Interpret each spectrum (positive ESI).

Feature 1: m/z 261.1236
["84.0445","36" [C4H6NO+] "86.0602","3" "86.0965","100" [C5H12N+] "130.0499","15" [C5H8NO3+] "132.1019","74" "142.0498","4" "151.0728","6" "152.1070","2" "169.0861","3" "198.1122","20" "215.0822","2" "217.0956","1" "226.0862","3" "233.0922","3" "243.0765","3" "243.1128","4" "244.1180","17" "261.1240","40" [C14H17N2O3+ (precursor)]]
Annotation: Composition C14H17N2O3+; not identified further. Likely class: Carboxylic acids and derivatives. It comes off at 162 s.

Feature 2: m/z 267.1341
["81.0449","3" [C4H5N2+] "95.0853","4" [C7H11+] "127.0501","8" [C5H7N2O2+] "151.0389","2" [C8H7O3+] "166.0862","3" [C9H12NO2+] "175.0743","2" "177.1391","3" [C11H17N2+ (loss of C2H2O4)] "207.1134","2" [C11H15N2O2+ (loss of C2H4O2)] "221.1291","11" [C12H17N2O2+ (loss of CH2O2)] "221.1653","2" "222.1125","2" [C12H16NO3+ (loss of CH3NO)] "223.1446","2" [C12H19N2O2+ (loss of CO2)] "235.1075","2" [C12H15N2O3+ (loss of CH4O)] "249.0893","3" "249.1236","14" [C13H17N2O3+ (loss of H2O)] "249.1599","8" "250.1058","4" "267.1349","100" [C13H19N2O4+ (precursor)]]
Annotation: Likely formula C13H18N2O4 ([M+H]+, ion C13H19N2O4+). It comes off at 165 s.

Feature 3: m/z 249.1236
["81.0336","1" [C5H5O+] "123.0916","2" [C7H11N2+] "125.0234","2" [C6H5O3+] "159.0918","1" [C10H11N2+ (loss of C3H6O3)] "160.0757","1" [C10H10NO+ (loss of C3H7NO2)] "166.0496","2" [C8H8NO3+ (loss of C5H9N)] "167.1067","1" [C10H15O2+ (loss of C3H2N2O)] "189.1035","1" "203.0818","5" [C11H11N2O2+ (loss of C2H6O)] "203.1194","3" "204.1000","1" "205.0965","1" [C11H13N2O2+ (loss of C2H4O)] "221.0928","3" [C11H13N2O3+ (loss of C2H4)] "221.1274","2" "231.0779","4" "231.1131","11" [C13H15N2O2+ (loss of H2O)] "232.0983","1" "249.1241","100" [C13H17N2O3+ (precursor)]]
Annotation: Composition C13H17N2O3+; not identified further. It comes off at 154 s.

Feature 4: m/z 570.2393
["83.0494","6" [C5H7O+] "84.0445","32" [C4H6NO+] "85.0285","4" [C4H5O2+] "85.0647","3" "95.0493","6" [C6H7O+] "102.0550","2" "104.0706","3" "111.0440","2" "113.0597","7" [C6H9O2+] "128.0706","13" [C6H10NO2+] "129.0544","2" "131.0701","2" "146.0812","100" [C6H12NO3+] "231.0865","4" [C10H15O6+] "258.1337","6" [C12H20NO5+] "276.1439","6" [C12H22NO6+] "440.1766","16" [C17H30NO12+] "570.2457","10" [C23H40NO15+ (precursor)]]
Annotation: Ion formula probably C23H40NO15+. It comes off at 147 s.

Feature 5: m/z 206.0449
["132.0443","5" [C8H6NO+ (loss of C2H2O3)] "178.0498","97" [C9H8NO3+ (loss of CO)] "188.0676","1" "189.0749","1" "206.0448","100" [C10H8NO4+ (precursor)]]
Annotation: Likely formula C10H7NO4 ([M+H]+, ion C10H8NO4+). It comes off at 161 s.
Possible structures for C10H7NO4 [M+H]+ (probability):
xanthurenic acid, O=C(O)c1cc(O)c2cccc(O)c2n1: 26%
6-hydroxykynurenic acid, O=C(O)c1cc(=O)c2cc(O)ccc2[nH]1: 5%
other: 69%

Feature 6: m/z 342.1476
["84.0809","4" [C5H10N+] "98.0963","4" [C6H12N+ (*C1CCCN1CC)] "111.0439","1" "112.1121","55" [C7H14N+ (*CC1CCCN1CC)] "125.0706","1" "214.0169","12" [C8H8NO4S+ (*C(=O)c1cc(S(N)(=O)=O)ccc1OC)] "261.1106","1" "297.1453","1" "298.1181","1" "298.1522","1" "298.2129","1" "307.0822","1" "307.1174","1" "324.0905","2" "324.1544","1" "325.0910","1" "325.1333","1" "342.1474","100" [C15H24N3O4S+ (precursor)]]
Annotation: Sulpiride, CCN1CCCC1CNC(=O)c1cc(S(N)(=O)=O)ccc1OC; C15H23N3O4S, [M+H]+. No standard was run. It comes off at 140 s.
Possible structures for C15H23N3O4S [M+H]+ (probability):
Sulpiride, CCN1CCCC1CNC(=O)c1cc(S(N)(=O)=O)ccc1OC: 96%
other: 4%

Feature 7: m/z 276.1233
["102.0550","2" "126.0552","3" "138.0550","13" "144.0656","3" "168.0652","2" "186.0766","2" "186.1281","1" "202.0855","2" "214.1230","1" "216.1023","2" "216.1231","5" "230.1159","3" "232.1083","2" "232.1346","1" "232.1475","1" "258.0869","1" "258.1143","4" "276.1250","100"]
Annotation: No confident match or formula. It comes off at 93 s.

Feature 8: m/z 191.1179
["118.0651","3" [C8H8N+ (loss of C3H7NO)] "130.0651","14" [C9H8N+ (loss of C2H7NO)] "132.0443","5" [C8H6NO+ (loss of C3H9N)] "132.0807","10" [C9H10N+ (loss of C2H5NO)] "142.0654","1" [C10H8N+ (loss of CH7NO)] "145.0758","3" "148.0756","3" [C9H10NO+ (loss of C2H5N)] "160.0757","100" [C10H10NO+ (loss of CH5N)] "163.0865","29" "173.0712","5" "173.1074","5" [C11H13N2+ (loss of H2O)] "191.1177","62" [C11H15N2O+ (precursor)]]
Annotation: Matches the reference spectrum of alline. Formula C11H14N2O, ion [M+H]+, structure CN1CCC2(O)c3ccccc3NC12. Stereochemistry is not determined. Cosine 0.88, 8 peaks. It comes off at 132 s.

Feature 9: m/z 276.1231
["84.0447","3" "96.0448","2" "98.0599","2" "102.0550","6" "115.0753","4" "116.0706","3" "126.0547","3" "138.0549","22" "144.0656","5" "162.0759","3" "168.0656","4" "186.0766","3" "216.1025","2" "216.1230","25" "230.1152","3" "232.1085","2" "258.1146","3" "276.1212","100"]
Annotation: Unknown. It comes off at 81 s.

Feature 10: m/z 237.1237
["105.0701","2" "135.0802","2" "145.1013","2" "146.0600","89" [C9H8NO+ (loss of C3H9NO2)] "149.0965","2" "159.1168","3" "175.0872","2" "191.0821","5" [C10H11N2O2+ (loss of C2H6O)] "191.1049","3" "191.1182","3" "193.0975","2" "193.1336","2" "209.0927","2" "209.1278","3" "219.0771","5" "219.1138","6" [C12H15N2O2+ (loss of H2O)] "219.1389","2" "237.1241","100" [C12H17N2O3+ (precursor)]]
Annotation: Composition C12H17N2O3+; not identified further. It comes off at 63 s.

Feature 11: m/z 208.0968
["81.0336","8" [C5H5O+] "84.9598","6" "96.0444","2" [C5H6NO+] "124.0395","3" [C6H6NO2+ (loss of C5H8O)] "143.9965","3" "148.0754","2" [C9H10NO+ (loss of C2H4O2)] "149.0597","3" [C9H9O2+ (loss of C2H5NO)] "150.0549","19" [C8H8NO2+ (loss of C3H6O)] "152.0703","6" [C8H10NO2+ (loss of C3H4O)] "162.0544","2" [C9H8NO2+ (loss of C2H6O)] "162.0912","13" [C10H12NO+ (loss of CH2O2)] "166.0861","5" [C9H12NO2+ (loss of C2H2O)] "180.1013","4" [C10H14NO2+ (loss of CO)] "184.9693","3" "190.0498","2" "190.0846","11" "190.1230","2" "208.0966","100" [C11H14NO3+ (precursor)]]
Annotation: Composition C11H14NO3+; not identified further. It comes off at 91 s.

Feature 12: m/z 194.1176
["80.0497","4" [C5H6N+] "91.0543","15" [C7H7+] "102.0550","3" [C4H8NO2+ (loss of C7H8)] "107.0491","1" [C7H7O+ (loss of C4H9NO)] "110.0602","1" [C6H8NO+ (loss of C5H8O)] "124.0758","2" [C7H10NO+ (loss of C4H6O)] "134.0600","2" [C8H8NO+ (loss of C3H8O)] "135.0440","14" [C8H7O2+ (loss of C3H9N)] "135.0633","2" "148.0757","3" [C9H10NO+ (loss of C2H6O)] "148.1120","16" [C10H14N+ (loss of CH2O2)] "163.0589","2" "166.0324","2" "166.0861","3" [C9H12NO2+ (loss of C2H4)] "170.9731","2" "176.0703","5" "176.1067","8" [C11H14NO+ (loss of H2O)] "194.1174","100" [C11H16NO2+ (precursor)]]
Annotation: Likely formula C11H15NO2 ([M+H]+, ion C11H16NO2+). It comes off at 130 s.

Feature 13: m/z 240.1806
["81.0336","1" "89.0598","46" [C4H9O2+] "107.0702","5" [C4H11O3+] "133.0859","30" "151.0966","5" [C6H15O4+ (loss of C4H11NO)] "152.0709","2" "176.0709","2" "177.1125","7" [C8H17O4+ (loss of C2H9NO)] "180.0654","2" "182.1179","2" "194.0800","4" "194.1172","1" "195.1228","100" [C8H19O5+ (loss of C2H7N)] "208.0243","2" "222.0750","4" "222.1134","2" "222.1503","2" "223.1075","3"]
Annotation: Likely formula C10H22O5 ([M+NH4]+, ion C10H26NO5+). Likely class: Organooxygen compounds. It comes off at 92 s.
Possible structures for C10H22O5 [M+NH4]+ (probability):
3,6,9,12-Tetraoxatetradecan-1-ol, CCOCCOCCOCCOCCO: 43%
other: 57%

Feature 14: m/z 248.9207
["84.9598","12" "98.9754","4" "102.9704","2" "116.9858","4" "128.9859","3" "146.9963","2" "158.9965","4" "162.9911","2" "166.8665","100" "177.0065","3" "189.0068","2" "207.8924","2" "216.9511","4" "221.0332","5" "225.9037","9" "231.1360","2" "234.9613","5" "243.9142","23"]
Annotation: Not annotated. It comes off at 46 s.

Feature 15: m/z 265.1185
["100.0757","39" [C5H10NO+] "112.0754","2" [C6H10NO+] "122.0600","4" [C7H8NO+] "138.0546","2" [C7H8NO2+] "147.0441","3" [C9H7O2+] "148.0388","3" [C8H6NO2+] "166.0499","30" [C8H8NO3+ (loss of C5H9NO)] "203.1179","2" [C12H15N2O+ (loss of CH2O3)] "205.0990","2" "219.1143","4" "219.1495","3" "221.1270","3" "229.0971","2" [C13H13N2O2+ (loss of 2 H2O)] "234.0512","2" "247.0729","2" "247.1082","11" [C13H15N2O3+ (loss of H2O)] "247.1443","5" "265.1193","100" [C13H17N2O4+ (precursor)]]
Annotation: Composition C13H17N2O4+; not identified further. It comes off at 154 s.

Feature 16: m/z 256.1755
["87.0441","1" "89.0597","100" [C4H9O2+ (*CCOCCO)] "107.0703","3" "133.0858","69" [C6H13O3+ (*CCOCCOCCO)] "151.0965","7" [C6H15O4+ (*OCCOCCOCCO)] "177.1120","10" [C8H17O4+ (*CCOCCOCCOCCO)] "195.1226","5" [C8H19O5+ (*OCCOCCOCCOCCO)] "239.1489","73" [C10H23O6+ (loss of NH3)]]
Annotation: pentaethylene glycol, OCCOCCOCCOCCOCCO; C10H22O6, [M+NH4]+. No standard was run. It comes off at 143 s.
Possible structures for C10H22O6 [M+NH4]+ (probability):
pentaethylene glycol, OCCOCCOCCOCCOCCO: 91%
other: 9%

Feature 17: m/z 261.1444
["84.0445","31" [C4H6NO+] "86.0965","100" [C5H12N+] "102.0550","1" "111.0440","2" "130.0499","14" [C5H8NO3+] "132.1019","65" [C6H14NO2+] "134.0463","2" "151.0727","40" "162.0547","2" "170.1178","4" "198.1124","22" [C10H16NO3+ (loss of CH5NO2)] "215.0838","5" "215.1046","2" "217.0957","4" "233.0917","5" "243.0765","14" "243.1151","5" "244.1180","18" [C11H18NO5+ (loss of NH3)]]
Annotation: Likely formula C11H20N2O5 ([M+H]+, ion C11H21N2O5+). It comes off at 151 s.
Possible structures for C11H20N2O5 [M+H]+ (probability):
gamma-Glutamylleucine, CC(C)CC(NC(=O)CCC(N)C(=O)O)C(=O)O: 30%
gamma-Glu-Ile, CCC(C)C(NC(=O)CCC(N)C(=O)O)C(=O)O: 11%
other: 59%

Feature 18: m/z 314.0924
["85.0284","1" "97.0285","46" [C5H5O2+] "115.0389","3" "133.0496","3" "136.0618","100" [C5H6N5+ protonated adenine] "143.0161","4" [C6H7O2S+] "161.0269","2" "164.0568","6" [C6H6N5O+] "178.0720","3" [C7H8N5O+] "179.0372","3" "248.0782","1" "278.0708","1" "296.0810","5" "314.0945","11" [C11H16N5O4S+ (precursor)]]
Annotation: [M+H]+ of 5'-Deoxy-5'-(methylsulfinyl)adenosine (C11H15N5O4S); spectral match. CS(=O)CC1OC(n2cnc3c(N)ncnc32)C(O)C1O. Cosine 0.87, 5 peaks. It comes off at 55 s.

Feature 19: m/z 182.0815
["91.0543","9" [C7H7+ (loss of C2H5NO3)] "95.0493","4" [C6H7O+ (loss of C3H5NO2)] "119.0492","24" [C8H7O+ (loss of CH5NO2)] "121.0651","1" [C8H9O+ (loss of CH3NO2)] "123.0440","37" [C7H7O2+ (loss of C2H5NO)] "136.0757","100" [C8H10NO+ (loss of CH2O2)] "138.0549","1" "140.0704","2" "147.0440","19" [C9H7O2+ (loss of H2O + NH3)] "154.0502","1" "158.9965","2" "164.0704","5" "165.0547","43" [C9H9O3+ (loss of NH3)] "177.0070","2" "182.0804","12" [C9H12NO3+ (precursor)]]
Annotation: C9H11NO3, seen as [M+H]+. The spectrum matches Tyrosine, NC(Cc1ccc(O)cc1)C(=O)O (MSI level 2). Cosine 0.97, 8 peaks. It comes off at 56 s.

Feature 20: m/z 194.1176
["82.9333","3" "107.0491","3" [C7H7O+ (loss of C4H9NO)] "109.0759","2" "118.9542","2" "135.0440","36" [C8H7O2+ (loss of C3H9N)] "136.0757","2" [C8H10NO+ (loss of C3H6O)] "141.9705","8" "142.9781","7" "147.0633","2" "147.9570","2" "148.0755","7" [C9H10NO+ (loss of C2H6O)] "152.0704","2" [C8H10NO2+ (loss of C3H6)] "166.0858","3" [C9H12NO2+ (loss of C2H4)] "170.9731","15" "171.0266","4" "176.0696","6" "176.1060","2" [C11H14NO+ (loss of H2O)] "194.1176","100" [C11H16NO2+ (precursor)]]
Annotation: Likely formula C11H15NO2 ([M+H]+, ion C11H16NO2+). It comes off at 70 s.

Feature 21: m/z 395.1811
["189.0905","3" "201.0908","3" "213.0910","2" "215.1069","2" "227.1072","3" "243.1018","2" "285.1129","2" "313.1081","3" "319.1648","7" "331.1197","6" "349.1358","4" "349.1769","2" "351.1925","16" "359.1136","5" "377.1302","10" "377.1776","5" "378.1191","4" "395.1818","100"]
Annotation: No confident match or formula. It comes off at 165 s.

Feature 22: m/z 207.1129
["81.0337","30" [C5H5O+] "109.0645","2" [C7H9O+ (loss of C4H6N2O)] "119.0854","2" [C9H11+ (loss of C2H4N2O2)] "122.0597","2" [C7H8NO+ (loss of C4H7NO)] "125.0229","2" "146.0598","4" [C9H8NO+ (loss of C2H7NO)] "147.0800","2" [C10H11O+ (loss of CH4N2O)] "147.1171","3" "149.0961","2" [C10H13O+ (loss of CH2N2O)] "161.0609","2" "161.0700","2" "162.0909","2" [C10H12NO+ (loss of CH3NO)] "165.1271","2" "176.0706","3" [C10H10NO2+ (loss of CH5N)] "189.0655","2" "189.1033","6" "189.1272","2" "207.1126","100" [C11H15N2O2+ (precursor)]]
Annotation: Composition C11H15N2O2+; not identified further. It comes off at 79 s.

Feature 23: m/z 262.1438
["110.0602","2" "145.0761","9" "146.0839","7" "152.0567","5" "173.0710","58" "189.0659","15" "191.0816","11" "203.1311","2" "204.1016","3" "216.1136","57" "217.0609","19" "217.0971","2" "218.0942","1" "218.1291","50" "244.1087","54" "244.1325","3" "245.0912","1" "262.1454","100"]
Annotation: Unassigned. It comes off at 136 s.

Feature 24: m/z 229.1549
["86.0965","21" [C5H12N+] "93.0699","3" [C7H9+] "94.0650","2" [C6H8N+] "103.0500","2" [C3H7N2O2+] "109.1012","3" [C8H13+] "113.0709","2" [C5H9N2O+] "116.0706","35" [C5H10NO2+] "123.1167","4" [C9H15+] "133.1014","2" [C10H13+ (loss of CH8N2O3)] "150.1278","11" [C10H16N+ (loss of CH5NO3)] "151.1118","4" [C10H15O+ (loss of CH6N2O2)] "165.1021","2" [C9H13N2O+ (loss of C2H8O2)] "168.1380","2" [C10H18NO+ (loss of CH3NO2)] "183.1138","2" [C9H15N2O2+ (loss of C2H6O)] "193.1337","7" [C11H17N2O+ (loss of 2 H2O)] "211.0883","2" "211.1442","24" [C11H19N2O2+ (loss of H2O)] "229.1547","100" [C11H21N2O3+ (precursor)]]
Annotation: Likely formula C11H20N2O3 ([M+H]+, ion C11H21N2O3+). Likely class: Carboxylic acids and derivatives. It comes off at 150 s.

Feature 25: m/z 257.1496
["84.0809","1" [C5H10N+] "86.0962","1" [C5H12N+] "93.0697","1" [C7H9+] "100.0756","3" [C5H10NO+] "100.1118","1" [C6H14N+] "114.1274","2" [C7H16N+] "123.0805","1" [C8H11O+] "171.1125","3" [C8H15N2O2+ (loss of C4H6O2)] "195.1495","1" [C11H19N2O+ (loss of CH2O3)] "197.1041","2" [C10H15NO3+•] "211.1445","1" [C11H19N2O2+ (loss of CH2O2)] "213.1020","1" "213.1391","1" "229.0997","1" "229.1544","4" [C11H21N2O3+ (loss of CO)] "239.1042","2" "239.1393","3" [C12H19N2O3+ (loss of H2O)] "257.1495","100" [C12H21N2O4+ (precursor)]]
Annotation: Likely formula C12H20N2O4 ([M+H]+, ion C12H21N2O4+). It comes off at 86 s.

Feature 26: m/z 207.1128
["81.0338","1" "100.0757","29" [C5H10NO+] "108.0444","6" [C6H6NO+ (loss of C5H9NO)] "119.0855","1" "122.0599","1" [C7H8NO+ (loss of C4H7NO)] "126.0550","5" [C6H8NO2+ (loss of C5H7N)] "148.0756","1" "151.0503","1" [C7H7N2O2+ (loss of C4H8)] "161.0711","5" [C9H9N2O+ (loss of C2H6O)] "161.0955","1" "161.1070","3" [C10H13N2+ (loss of CH2O2)] "176.0706","3" [C10H10NO2+ (loss of CH5N)] "179.0820","3" [C9H11N2O2+ (loss of C2H4)] "179.1184","1" "189.0662","1" "189.1025","8" [C11H13N2O+ (loss of H2O)] "190.0862","1" "207.1125","100" [C11H15N2O2+ (precursor)]]
Annotation: Composition C11H15N2O2+; not identified further. It comes off at 130 s.

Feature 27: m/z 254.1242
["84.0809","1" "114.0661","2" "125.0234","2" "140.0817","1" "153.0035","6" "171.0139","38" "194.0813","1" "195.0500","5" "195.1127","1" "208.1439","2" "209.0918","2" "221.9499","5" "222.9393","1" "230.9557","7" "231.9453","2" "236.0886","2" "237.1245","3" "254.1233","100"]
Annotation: Unassigned. It comes off at 60 s.

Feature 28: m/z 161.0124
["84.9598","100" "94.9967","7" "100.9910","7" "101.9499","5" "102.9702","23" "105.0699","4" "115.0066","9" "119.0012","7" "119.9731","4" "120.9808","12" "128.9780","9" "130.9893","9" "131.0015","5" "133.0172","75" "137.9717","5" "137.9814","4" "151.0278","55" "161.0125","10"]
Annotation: No confident match or formula. It comes off at 50 s.

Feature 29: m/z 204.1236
["84.9598","8" "85.0285","100" [C4H5O2+] "102.9702","2" "120.8783","5" "138.0550","1" "144.1019","4" "145.0495","17" [C6H9O4+ (loss of C3H9N)] "162.9735","2" "180.9841","6" "204.1230","47" [C9H18NO4+ (precursor)]]
Annotation: Composition C9H18NO4+; not identified further. It comes off at 41 s.

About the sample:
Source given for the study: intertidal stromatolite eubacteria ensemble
MS platform: Q Exactive
Preparation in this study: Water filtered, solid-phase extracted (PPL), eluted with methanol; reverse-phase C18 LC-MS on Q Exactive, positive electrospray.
Run details: setting: stromatolite barrage pool; method: C18 reverse phase, positive ESI, Q Exactive; site: S1; material: pool water (dissolved organic matter)
Title: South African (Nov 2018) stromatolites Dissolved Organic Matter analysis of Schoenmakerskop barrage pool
